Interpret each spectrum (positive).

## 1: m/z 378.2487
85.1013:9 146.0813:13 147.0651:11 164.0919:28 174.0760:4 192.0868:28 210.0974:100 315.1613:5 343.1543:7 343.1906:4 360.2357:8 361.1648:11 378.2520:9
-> Ion C18H36NO7+, likely [M+H]+ of C18H35NO7; structure open. RT = 7.2 min.
Peaks: 378.2520 C18H36NO7+ (precursor); 210.0974 C7H16NO6+ loss of C11H20O; 192.0868 C7H14NO5+ loss of C11H22O2; 174.0760 C7H12NO4+; 164.0919 C6H14NO4+; 147.0651 C6H11O4+; 146.0813 C6H12NO3+; 85.1013 C6H13+

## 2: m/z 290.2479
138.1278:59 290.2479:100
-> Ion formula C19H32NO+; adduct and structure open. RT = 7.3 min.
Peaks: 290.2479 C19H32NO+ (precursor); 138.1278 C9H16N+ loss of C10H16O

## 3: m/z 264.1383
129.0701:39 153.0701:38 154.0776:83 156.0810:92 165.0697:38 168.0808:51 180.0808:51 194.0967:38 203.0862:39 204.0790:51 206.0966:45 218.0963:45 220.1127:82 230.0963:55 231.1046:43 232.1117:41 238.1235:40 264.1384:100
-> Level 4: C18H18NO+. RT = 9.7 min.
Peaks: 264.1384 C18H18NO+ (precursor); 238.1235 C16H16NO+ loss of C2H2; 232.1117 C17H14N+ loss of CH4O; 231.1046 C17H13N+•; 230.0963 C17H12N+ loss of CH6O; 220.1127 C16H14N+ loss of C2H4O; 218.0963 C16H12N+ loss of C2H6O; 206.0966 C15H12N+ loss of C3H6O; 203.0862 C16H11+ loss of C2H7NO; 194.0967 C14H12N+ loss of C4H6O; 180.0808 C13H10N+ loss of C5H8O; 168.0808 C12H10N+ loss of C6H8O; 165.0697 C13H9+ loss of C5H9NO; 156.0810 C11H10N+ loss of C7H8O; 154.0776 C12H10+•; 153.0701 C12H9+ loss of C6H9NO; 129.0701 C10H9+ loss of C8H9NO

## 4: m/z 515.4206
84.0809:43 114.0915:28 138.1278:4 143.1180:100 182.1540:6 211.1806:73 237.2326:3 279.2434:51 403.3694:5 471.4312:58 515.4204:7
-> Ion C32H55N2O3+, likely [M+H]+ of C32H54N2O3; structure open. Likely class: Prenol lipids. RT = 10.0 min.
Peaks: 515.4204 C32H55N2O3+ (precursor); 471.4312 C31H55N2O+ loss of CO2; 403.3694 C26H47N2O+ loss of C6H8O2; 279.2434 C17H31N2O+; 211.1806 C12H23N2O+; 182.1540 C11H20NO+; 143.1180 C7H15N2O+; 114.0915 C6H12NO+; 84.0809 C5H10N+

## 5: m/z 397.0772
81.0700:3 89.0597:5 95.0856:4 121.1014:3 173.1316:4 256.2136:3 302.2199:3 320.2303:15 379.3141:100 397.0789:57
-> Unknown. RT = 10.3 min

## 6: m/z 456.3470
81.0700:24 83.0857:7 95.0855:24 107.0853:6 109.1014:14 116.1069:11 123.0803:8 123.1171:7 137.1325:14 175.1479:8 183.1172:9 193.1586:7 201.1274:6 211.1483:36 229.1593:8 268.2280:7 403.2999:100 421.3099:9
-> Best ion formula, uncertain: C29H46NO3+. RT = 11.1 min.
Peaks: 421.3099 C29H41O2+ loss of H2O + NH3; 403.2999 C29H39O+ loss of 2 H2O + NH3; 268.2280 C16H30NO2+ loss of C13H16O; 229.1593 C16H21O+; 211.1483 C16H19+; 201.1274 C14H17O+; 193.1586 C13H21O+; 183.1172 C14H15+; 175.1479 C13H19+; 137.1325 C10H17+; 123.1171 C9H15+; 123.0803 C8H11O+; 116.1069 C6H14NO+; 109.1014 C8H13+; 107.0853 C8H11+; 95.0855 C7H11+; 83.0857 C6H11+; 81.0700 C6H9+

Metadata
Source given for the study: environmental samples
Instrument: Q Exactive
Sample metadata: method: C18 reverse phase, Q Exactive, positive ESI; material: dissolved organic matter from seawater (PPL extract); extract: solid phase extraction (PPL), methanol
Data set: Lab ETNP 2017 and 2018
Keywords: DOM, marine metabolomes
